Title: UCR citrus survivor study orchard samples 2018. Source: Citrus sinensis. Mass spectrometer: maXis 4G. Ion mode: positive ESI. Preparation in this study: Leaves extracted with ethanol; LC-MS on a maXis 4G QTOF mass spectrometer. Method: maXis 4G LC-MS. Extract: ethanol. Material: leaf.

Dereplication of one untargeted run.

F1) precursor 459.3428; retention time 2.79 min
(84.045,0.04) = C4H6NO+
(146.078,0.05)
(229.086,0.17) = C14H13O3+
(278.249,0.29) = C18H32NO+
(279.253,0.04)
(296.258,1.00) = C18H34NO2+
(297.260,0.20)
(314.270,0.33) = C18H36NO3+
(315.273,0.06)
(459.342,0.40) = precursor
-> C24H47N2O6+; most likely C24H46N2O6 as [M+H]+. No structure assigned. Likely class: Organooxygen compounds. Estimated probability 0.95.

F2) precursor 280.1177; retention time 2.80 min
(88.039,0.27) = C3H6NO2+
(91.054,0.35) = C7H7+
(102.055,0.11) = C4H8NO2+
(116.071,1.00) = C5H10NO2+
(162.076,1.00) = C6H12NO4+
(206.081,0.08) = C11H12NO3+ (loss of C3H6O2)
(234.077,0.13)
(234.112,0.21) = C13H16NO3+ (loss of CH2O2)
(262.106,0.09) = C14H16NO4+ (loss of H2O)
(280.120,0.19) = precursor
-> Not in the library, but it fragments like N-Phenylacetylglutamic acid (O=C(O)CCC(NC(=O)Cc1ccccc1)C(=O)O) offset by +14.0157 = +CH2. That gives C14H17NO5 ([M+H]+). Suggests one more CH2 (methylated form or homolog). Treat the relationship as a lead only.

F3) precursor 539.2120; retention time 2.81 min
(129.055,0.04)
(147.044,0.05) = C9H7O2+
(175.039,0.88) = C10H7O3+
(176.042,0.09)
(189.053,0.03)
(231.102,1.00) = C14H15O3+
(232.106,0.17)
(280.119,0.04)
(393.154,0.20) = C20H25O8+
(394.160,0.06)
-> C26H35O12+; most likely C26H34O12 as [M+H]+. No structure assigned. Likely class: Coumarins and derivatives. Estimated probability 0.96.
Candidates for C26H34O12 [M+H]+, with the chance of each: CC(C)=CCc1c(OC2OC(COC3OC(C)C(O)C(O)C3O)C(O)C(O)C2O)ccc2ccc(=O)oc12 (in silico) (18%); other (82%)

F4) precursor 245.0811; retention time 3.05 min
(131.049,0.46) = C9H7O+
(175.039,0.30) = C10H7O3+ (loss of C4H6O)
(176.041,0.07)
(177.057,0.07)
(187.041,0.09)
(189.054,1.00) = C11H9O3+ (loss of C3H4O)
(190.058,0.12)
(215.071,0.08)
(229.085,0.18)
(245.079,0.19) = precursor
-> The ion is C14H13O4+. Likely class: Coumarins and derivatives. May be an in-source fragment. Estimated probability 1.00.

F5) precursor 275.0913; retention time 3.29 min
(131.048,0.19) = C9H7O+
(161.060,0.18) = C10H9O2+
(189.054,0.77) = C11H9O3+ (loss of C4H6O2)
(190.059,0.14)
(205.048,0.24) = C11H9O4+ (loss of C4H6O)
(233.080,1.00) = C13H13O4+ (loss of C2H2O)
(234.083,0.31)
(257.081,0.21) = C15H13O4+ (loss of H2O)
(259.095,0.16)
(275.088,0.28) = precursor
-> The ion is C15H15O5+. Another ion of the same compound would help confirm this. Estimated probability 0.92.

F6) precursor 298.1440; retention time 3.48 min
(119.048,0.06) = C8H7O+
(121.064,0.27) = C8H9O+
(122.068,0.03)
(147.044,0.59) = C9H7O2+
(148.049,0.04)
(152.107,0.09) = C9H14NO+
(178.086,0.05) = C10H12NO2+
(298.145,1.00) = precursor
-> The ion is C18H20NO3+. Estimated probability 1.00.

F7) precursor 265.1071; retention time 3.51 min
(115.055,0.18) = C9H7+
(145.065,0.60) = C10H9O+
(173.060,0.85) = C11H9O2+ (loss of C3H8O3)
(187.039,0.19) = C11H7O3+ (loss of C3H10O2)
(190.062,0.58) = C11H10O3+•
(203.069,0.17) = C12H11O3+ (loss of C2H6O2)
(205.085,1.00) = C12H13O3+ (loss of C2H4O2)
(217.085,0.45) = C13H13O3+ (loss of CH4O2)
(229.086,0.52) = C14H13O3+ (loss of 2 H2O)
(235.100,0.31)
-> The ion is C14H17O5+. Estimated probability 1.00.

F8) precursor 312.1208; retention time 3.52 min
(205.047,0.04) = C9H10NaO4+
(218.057,0.02)
(221.051,0.02)
(222.045,0.03)
(233.080,0.26) = C13H13O4+ (loss of C3H6NNa)
(234.087,0.03)
(275.089,0.03)
(293.102,0.10)
(294.111,0.06) = C16H17NNaO3+ (loss of H2O)
(312.121,1.00) = precursor
-> C16H19NNaO4+; most likely C16H19NO4 as [M+Na]+. No structure assigned. Likely class: Quinolines and derivatives. Another ion of the same compound would help confirm this. Estimated probability 0.92.

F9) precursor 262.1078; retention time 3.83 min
(184.053,0.03)
(187.039,0.04) = C11H7O3+ (loss of C3H9NO)
(203.070,0.24) = C12H11O3+ (loss of C2H5NO)
(212.046,0.04)
(227.071,0.04)
(230.056,0.04)
(245.081,1.00) = C14H13O4+ (loss of NH3)
(246.085,0.17)
-> The ion is C14H16NO4+. Estimated probability 1.00.

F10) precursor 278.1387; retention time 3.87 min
(131.049,0.07) = C9H7O+
(173.059,0.04)
(175.038,0.06) = C10H7O3+
(187.038,0.05)
(189.054,0.18) = C11H9O3+ (loss of C4H11NO)
(201.054,0.11) = C12H9O3+ (loss of C3H11NO)
(243.102,1.00) = C15H15O3+ (loss of H2O + NH3)
(244.107,0.15)
-> C15H20NO4+; most likely C15H16O4 as [M+NH4]+. No structure assigned. Likely class: Coumarins and derivatives. Estimated probability 0.99.

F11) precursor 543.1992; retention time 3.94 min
(243.101,0.07) = C15H15O3+
(281.081,0.41) = C17H13O4+
(282.084,0.06)
(283.095,1.00)
(284.098,0.16)
(299.091,0.07) = C17H15O5+
(301.105,0.18) = C15H18NaO5+
-> The ion is C30H32NaO8+. Estimated probability 0.94.

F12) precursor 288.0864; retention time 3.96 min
(188.034,0.05) = C10H6NO3+
(217.051,0.03)
(227.058,0.08) = C13H9NO3+•
(230.045,0.19) = C12H8NO4+ (loss of C3H6O)
(255.052,0.15) = C14H9NO4+•
(258.040,0.34) = C13H8NO5+ (loss of C2H6)
(259.041,0.04)
(273.063,0.62) = C14H11NO5+•
(274.067,0.09)
(288.087,1.00) = precursor
-> C15H14NO5+; most likely C15H13NO5 as [M+H]+. No structure assigned. Likely class: Quinolines and derivatives. Estimated probability 1.00.
Candidates for C15H13NO5 [M+H]+, with the chance of each: Citrusinine II, COc1c(O)cc(O)c2c(=O)c3cccc(O)c3n(C)c12 (24%); COc1c(O)cc(OC)c2c(=O)c3cccc(O)c3[nH]c12 (in silico) (5%); other (71%)

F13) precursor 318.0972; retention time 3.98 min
(214.050,0.04) = C12H8NO3+
(242.045,0.03) = C13H8NO4+ (loss of C3H8O2)
(245.032,0.07)
(260.055,0.14) = C13H10NO5+ (loss of C3H6O)
(273.026,0.05)
(288.049,0.85) = C14H10NO6+ (loss of C2H6)
(289.054,0.10)
(303.072,0.28) = C15H13NO6+•
(304.075,0.03)
(318.098,1.00) = precursor
-> Formula C16H15NO6, ion [M+H]+. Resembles buxifoliadine-H (COc1c(O)ccc2c(=O)c3c(O)cc(O)c(OC)c3n(C)c12) but not peak for peak; possibly an isomer. Compound class: Quinolines and derivatives.

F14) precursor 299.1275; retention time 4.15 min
(123.080,0.22) = C8H11O+
(131.048,0.33) = C9H7O+
(175.039,0.33) = C10H7O3+
(177.055,0.15) = C10H9O3+
(189.054,1.00) = C11H9O3+
(255.102,0.19) = C16H15O3+ (loss of C2H4O)
(257.116,0.73) = C16H17O3+ (loss of C2H2O)
(258.122,0.17)
(281.118,0.59) = C18H17O3+ (loss of H2O)
(282.121,0.14)
-> The ion is C18H19O4+. Estimated probability 0.99.

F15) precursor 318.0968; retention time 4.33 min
(186.054,0.11) = C11H8NO2+
(200.071,0.08) = C12H10NO2+
(229.077,0.10)
(257.067,0.29) = C14H11NO4+•
(260.057,0.05)
(282.087,0.06)
(285.063,0.36) = C15H11NO5+•
(302.069,0.06)
(303.073,0.15) = C15H13NO6+•
(318.098,1.00) = precursor
-> C16H16NO6+; most likely C16H15NO6 as [M+H]+. No structure assigned. Likely class: Quinolines and derivatives. Estimated probability 0.95.

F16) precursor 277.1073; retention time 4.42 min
(161.059,0.11) = C10H9O2+
(187.038,0.10) = C11H7O3+ (loss of C4H10O2)
(189.054,0.08) = C11H9O3+ (loss of C4H8O2)
(190.062,0.16) = C11H10O3+•
(221.046,0.14)
(229.086,0.20) = C14H13O3+ (loss of CH4O2)
(245.081,1.00) = C14H13O4+ (loss of CH4O)
(246.084,0.15)
(257.134,0.08)
(277.106,0.47) = precursor
-> C15H17O5+; most likely C15H16O5 as [M+H]+. No structure assigned. Likely class: Coumarins and derivatives. Estimated probability 0.97.

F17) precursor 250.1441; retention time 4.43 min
(107.049,0.20) = C7H7O+
(131.048,0.10) = C9H7O+
(134.059,0.07) = C8H8NO+
(135.068,0.23) = C8H9NO+•
(159.080,0.07) = C11H11O+ (loss of C3H9NO2)
(166.087,1.00) = C9H12NO2+ (loss of C5H8O)
(167.089,0.12)
(173.096,0.14) = C12H13O+ (loss of C2H7NO2)
(190.087,0.19) = C11H12NO2+ (loss of C3H8O)
(232.134,0.26) = C14H18NO2+ (loss of H2O)
-> The ion is C14H20NO3+. Likely class: Phenol ethers. Estimated probability 1.00.

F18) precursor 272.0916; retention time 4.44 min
(168.042,0.01)
(200.069,0.02)
(214.049,0.04) = C12H8NO3+ (loss of C3H6O)
(226.085,0.02) = C14H12NO2+ (loss of CH2O2)
(228.068,0.02)
(229.073,0.13) = C13H11NO3+•
(256.134,0.05)
(257.068,0.08) = C14H11NO4+•
(258.072,0.01)
(272.092,1.00) = precursor
-> C15H14NO4+; most likely C15H13NO4 as [M+H]+. No structure assigned. Estimated probability 0.93.
Candidates for C15H13NO4 [M+H]+, with the chance of each: 6,8-dimethoxy-3-methyl-9H-carbazole-1,4-dione, COc1cc(OC)c2[nH]c3c(c2c1)C(=O)C(C)=CC3=O (9%); 5,7-dimethoxy-3-methyl-9H-carbazole-1,4-dione, COc1cc(OC)c2c3c([nH]c2c1)C(=O)C=C(C)C3=O (7%); 3,6-dimethoxy-2-methyl-9H-carbazole-1,4-dione, COC1=C(C)C(=O)c2[nH]c3ccc(OC)cc3c2C1=O (4%); 8-hydroxy-3,7-dimethoxy-4-methylindeno[1,2-b]pyridin-5-one, COc1cc2c(cc1O)-c1ncc(OC)c(C)c1C2=O (3%); other (77%)

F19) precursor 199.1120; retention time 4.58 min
(128.062,0.06) = C10H8+•
(129.069,0.10) = C10H9+ (loss of C4H6O)
(157.065,0.32) = C11H9O+ (loss of C3H6)
(158.072,0.12) = C11H10O+•
(169.065,0.06) = C12H9O+ (loss of C2H6)
(170.072,0.06) = C12H10O+•
(171.081,0.17) = C12H11O+ (loss of C2H4)
(171.117,0.06) = C13H15+ (loss of CO)
(184.088,0.20) = C13H12O+•
(199.112,1.00) = precursor
-> The ion is C14H15O+. Estimated probability 1.00.

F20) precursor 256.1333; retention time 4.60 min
(105.033,0.95) = C7H5O+
(105.069,0.04)
(106.037,0.08)
(120.056,0.03)
(135.080,1.00) = C9H11O+
(136.083,0.09)
(229.050,0.06)
(256.134,0.81) = precursor
-> The ion is C16H18NO2+. Likely class: Benzene and substituted derivatives. Estimated probability 1.00.

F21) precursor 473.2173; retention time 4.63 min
(95.049,0.38) = C6H7O+
(161.060,0.47) = C10H9O2+
(229.087,0.42)
(367.190,0.51) = C23H27O4+
(413.199,0.32)
(425.199,0.26)
(437.199,0.26)
(471.143,0.25)
(471.203,0.42)
(473.216,1.00) = precursor
-> The ion is C26H33O8+. Estimated probability 0.93.
Candidates for C26H32O8 [M+H]+, with the chance of each: CC1(C)OC2CC(=O)OCC23C1CC(O)C1(C)C3CCC2(C)C(c3ccoc3)OC(=O)C3OC321 (19%); 22-epoxyberkeleydione, COC(=O)C12C(=O)C(C)(O)C(=O)C(C)(CC3C(C)=C4CC(=O)OC(C)(C)C4=CCC31C)C21CO1 (5%); Isoobacunoic acid, CC1(C)OC(CC(=O)O)C2(C)C1CC(=O)C1(C)C2CCC2(C)C(c3ccoc3)OC(=O)C3OC321 (5%); other (71%)

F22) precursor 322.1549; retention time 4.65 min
(116.050,0.04) = C8H6N+
(134.060,1.00) = C8H8NO+
(135.063,0.07)
(171.092,0.03)
(189.103,0.14) = C11H13N2O+
(205.096,0.04)
(322.155,0.18) = precursor
-> C19H20N3O2+; most likely C19H19N3O2 as [M+H]+. No structure assigned. Estimated probability 0.96.
Candidates for C19H19N3O2 [M+H]+, with the chance of each: CNc1ccccc1C(=O)N1CCOC(c2cccc(C#N)c2)C1 (in silico) (13%); other (87%)

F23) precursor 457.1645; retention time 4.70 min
(147.044,0.03)
(159.044,0.05) = C10H7O2+
(175.039,0.48) = C10H7O3+
(176.042,0.04)
(187.039,0.09) = C11H7O3+
(201.056,0.03)
(229.086,1.00) = C14H13O3+
(230.090,0.13)
(231.102,0.25) = C14H15O3+
(457.166,0.08) = precursor
-> The ion is C28H25O6+. Another ion of the same compound would help confirm this. Estimated probability 0.92.

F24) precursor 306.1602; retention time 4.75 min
(116.049,0.05) = C8H6N+
(130.065,0.07) = C9H8N+
(134.060,1.00) = C8H8NO+
(135.063,0.07)
(171.091,0.05) = C11H11N2+
(175.088,0.04)
(189.103,0.07) = C11H13N2O+
(247.123,0.10) = C17H15N2+ (loss of C2H5NO)
(275.118,0.12) = C18H15N2O+ (loss of CH5N)
(306.161,0.43) = precursor
-> C19H20N3O+; most likely C19H19N3O as [M+H]+. No structure assigned. Estimated probability 1.00.

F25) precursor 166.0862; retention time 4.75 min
(83.050,0.03)
(106.063,0.08)
(107.048,0.23) = C7H7O+ (loss of C2H5NO)
(118.063,0.02)
(119.048,0.04)
(134.060,0.10) = C8H8NO+ (loss of CH4O)
(135.068,0.19) = C8H9NO+•
(136.067,0.02)
(148.073,0.02)
(166.086,1.00) = precursor
-> The ion is C9H12NO2+. Estimated probability 1.00.

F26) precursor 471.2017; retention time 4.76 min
(133.064,0.10) = C9H9O+
(161.059,0.63) = C10H9O2+
(162.063,0.08)
(213.091,0.14) = C14H13O2+
(281.120,0.13)
(367.193,0.11)
(425.195,0.47) = C25H29O6+ (loss of CH2O2)
(426.200,0.12)
(427.212,0.18) = C25H31O6+ (loss of CO2)
(471.203,1.00) = precursor
-> [M+H]+ of C26H30O8. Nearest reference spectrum Limonin, CC1(C)OC2CC(=O)OCC23C1CC(=O)C1(C)C3CCC2(C)C(c3ccoc3)OC(=O)C3OC321; the fit is partial, so an isomer is as likely. Belongs to Lipids and lipid-like molecules / Prenol lipids.

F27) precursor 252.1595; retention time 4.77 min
(87.080,0.12) = C5H11O+
(107.049,0.20) = C7H7O+
(134.059,0.04)
(135.066,0.06)
(166.086,1.00) = C9H12NO2+ (loss of C5H10O)
(167.090,0.09)
(178.086,0.05) = C10H12NO2+ (loss of C4H10O)
(234.150,0.08)
(252.160,0.11) = precursor
-> C14H22NO3+; most likely C14H21NO3 as [M+H]+. No structure assigned. Likely class: Phenol ethers. Estimated probability 0.94.

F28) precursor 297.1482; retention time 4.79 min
(109.101,0.06) = C8H13+
(121.100,0.04)
(123.116,0.09) = C9H15+
(147.043,0.11) = C9H7O2+
(175.039,1.00) = C10H7O3+
(176.042,0.08)
(189.055,0.05) = C11H9O3+
(203.071,0.03)
(282.095,0.04)
(297.148,0.34) = precursor
-> The ion is C19H21O3+. Estimated probability 1.00.

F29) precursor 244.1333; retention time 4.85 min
(134.059,0.10) = C8H8NO+
(160.076,0.04)
(188.070,1.00) = C11H10NO2+ (loss of C4H8)
(189.056,0.11)
(189.073,0.13)
(244.133,0.51) = precursor
-> C15H18NO2+; most likely C15H17NO2 as [M+H]+. No structure assigned. Likely class: Quinolines and derivatives. Estimated probability 0.97.
Candidates for C15H17NO2 [M+H]+, with the chance of each: Cn1c(=O)c2c(c3ccccc31)OC(C)(C)CC2 (20%); other (80%)

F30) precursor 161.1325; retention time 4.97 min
(81.069,0.12) = C6H9+ (loss of C6H8)
(91.055,0.06)
(93.071,0.06) = C7H9+ (loss of C5H8)
(105.069,0.41) = C8H9+ (loss of C4H8)
(106.074,0.04)
(107.085,0.02) = C8H11+ (loss of C4H6)
(119.086,0.25) = C9H11+ (loss of C3H6)
(133.101,0.12) = C10H13+ (loss of C2H4)
(145.103,0.02)
(161.132,1.00) = precursor
-> The ion is C12H17+. Estimated probability 0.99.

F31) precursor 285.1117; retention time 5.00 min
(163.037,0.21)
(175.039,0.93) = C10H7O3+
(189.055,0.22) = C11H9O3+ (loss of C6H8O)
(241.085,0.21) = C15H13O3+ (loss of C2H4O)
(243.102,0.90) = C15H15O3+ (loss of C2H2O)
(264.055,0.25)
(267.100,1.00) = C17H15O3+ (loss of H2O)
(268.104,0.20)
(273.058,0.32)
(285.110,0.45) = precursor
-> The ion is C17H17O4+. Estimated probability 0.99.

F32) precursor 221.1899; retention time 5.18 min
(95.085,0.16) = C7H11+
(105.070,0.28) = C8H9+
(119.086,0.18) = C9H11+
(146.103,0.18)
(147.118,0.41)
(149.132,0.17) = C11H17+ (loss of C4H8O)
(161.131,0.27)
(163.147,0.35) = C12H19+ (loss of C3H6O)
(203.180,1.00) = C15H23+ (loss of H2O)
(221.190,0.27) = precursor
-> The ion is C15H25O+. Estimated probability 1.00.

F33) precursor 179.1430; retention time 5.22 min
(85.027,0.03)
(97.065,0.27) = C6H9O+ (loss of C6H10)
(106.076,0.03)
(108.986,0.03)
(109.065,0.47) = C7H9O+ (loss of C5H10)
(121.097,0.03)
(132.003,0.03)
(161.139,0.06)
(164.084,0.02)
(179.143,1.00) = precursor
-> The ion is C12H19O+. Another ion of the same compound would help confirm this. Estimated probability 0.97.

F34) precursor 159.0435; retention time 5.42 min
(115.054,0.04) = C9H7+ (loss of CO2)
(128.062,0.04)
(129.069,0.04)
(130.083,0.03)
(131.049,0.58) = C9H7O+ (loss of CO)
(131.084,0.03)
(132.051,0.02)
(157.063,0.05)
(159.044,1.00) = precursor
-> The ion is C10H7O2+. May be an in-source fragment. Estimated probability 0.95.

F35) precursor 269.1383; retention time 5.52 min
(107.085,0.55) = C8H11+
(135.080,1.00) = C9H11O+
(163.075,0.97) = C10H11O2+
(164.080,0.12)
(167.107,0.16) = C10H15O2+
(181.122,0.81) = C11H17O2+ (loss of C3H4O3)
(182.126,0.11)
(191.105,0.13)
(209.117,0.26) = C12H17O3+ (loss of C2H4O2)
(241.143,0.13) = C13H21O4+ (loss of CO)
-> The ion is C14H21O5+. Estimated probability 1.00.

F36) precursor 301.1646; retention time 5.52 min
(107.085,0.57) = C8H11+
(135.080,1.00) = C9H11O+
(163.075,0.99) = C10H11O2+
(167.106,0.19) = C10H15O2+
(181.122,0.94) = C11H17O2+
(195.102,0.30) = C11H15O3+
(209.118,0.37) = C12H17O3+ (loss of C3H8O3)
(241.144,0.82)
(242.146,0.13)
(269.138,0.35) = C14H21O5+ (loss of CH4O)
-> C15H25O6+; most likely C15H24O6 as [M+H]+. No structure assigned. Estimated probability 0.97.

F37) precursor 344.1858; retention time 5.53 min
(91.054,0.10) = C7H7+
(119.050,0.29) = C8H7O+
(188.070,0.21) = C11H10NO2+
(222.092,0.32)
(223.097,0.10)
(242.118,1.00) = C15H16NO2+
(243.120,0.10)
(259.096,0.12) = C15H15O4+ (loss of C5H11N)
(260.127,0.13) = C15H18NO3+ (loss of C5H8O)
(344.186,0.54) = precursor
-> The ion is C20H26NO4+. Likely class: Quinolines and derivatives. Estimated probability 1.00.

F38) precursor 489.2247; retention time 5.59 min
(189.055,0.06)
(229.087,0.08)
(259.096,0.24) = C15H15O4+
(261.182,0.11) = C15H26NaO2+
(373.178,0.05)
(401.245,0.11) = C26H34NaO2+ (loss of C2O4)
(445.235,0.14) = C27H34NaO4+ (loss of CO2)
(446.240,0.05)
(469.163,0.04)
(489.225,1.00) = precursor
-> C28H34NaO6+; most likely C28H34O6 as [M+Na]+. No structure assigned. Estimated probability 0.93.
